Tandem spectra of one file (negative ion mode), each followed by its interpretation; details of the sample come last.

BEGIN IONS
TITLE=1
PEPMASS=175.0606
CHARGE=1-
57.034 49 C3H5O-
68.028 22
71.049 100 C4H7O-
73.960 22
85.065 21 C5H9O- (loss of C2H2O4)
113.060 74 C6H9O2- (loss of CH2O3)
115.039 35 C5H7O3- (loss of C2H4O2)
175.061 68 C7H11O5- (precursor)
END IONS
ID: Ion formula C7H11O5-; adduct and structure open. Confidence 1.00. Elutes at 1.2 min. CE 57.

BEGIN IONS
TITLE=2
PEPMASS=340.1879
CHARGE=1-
78.918 3
84.014 4
109.040 3 C5H5N2O-
116.071 41 C5H10NO2-
127.051 4 C5H7N2O2-
130.087 12 C6H12NO2-
155.080 3 C7H11N2O2-
180.103 7 C10H14NO2-
185.166 5 C10H21N2O-
209.092 3 C10H13N2O3-
223.109 17
235.074 3
296.198 6 C15H26N3O3- (loss of CO2)
340.188 100 C16H26N3O5- (precursor)
END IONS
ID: Ion formula C16H26N3O5-; adduct and structure open. Confidence 0.99. Elutes at 1.3 min. CE 57.

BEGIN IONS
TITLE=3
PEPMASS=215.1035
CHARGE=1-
79.956 18
88.039 19 C3H6NO2-
117.864 14
130.087 50 C6H12NO2- (loss of C3H3NO2)
143.118 98 C7H15N2O- (loss of C2O3)
171.113 18 C8H15N2O2- (loss of CO2)
186.029 12
215.104 100 C9H15N2O4- (precursor)
END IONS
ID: Ion C9H15N2O4-, likely [M-H]- of C9H16N2O4; structure open. Class: Carboxylic acids and derivatives. Confidence 0.97. Elutes at 1.3 min. CE 57.
Structure candidates for C9H16N2O4 [M-H]-, most likely first: 2-[(2-formamidoacetyl)amino]-4-methylpentanoic acid, CC(C)CC(NC(=O)CNC=O)C(=O)O 0.20; CCC(C)C(NC(=O)CNC=O)C(=O)O (in silico) 0.14; 2-[(2-formamidoacetyl)-methylamino]-3-methylbutanoic acid, CC(C)C(C(=O)O)N(C)C(=O)CNC=O 0.05; not listed 0.61

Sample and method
Acquired on: Thermo Q Exactive HF hybrid Orbitrap
Material: bacterial growth medium
Dose: 20 µM
Medium: Brain Heart Infusion
Treatment: Dicyclominehydrochloride
Run type: medium control
Project: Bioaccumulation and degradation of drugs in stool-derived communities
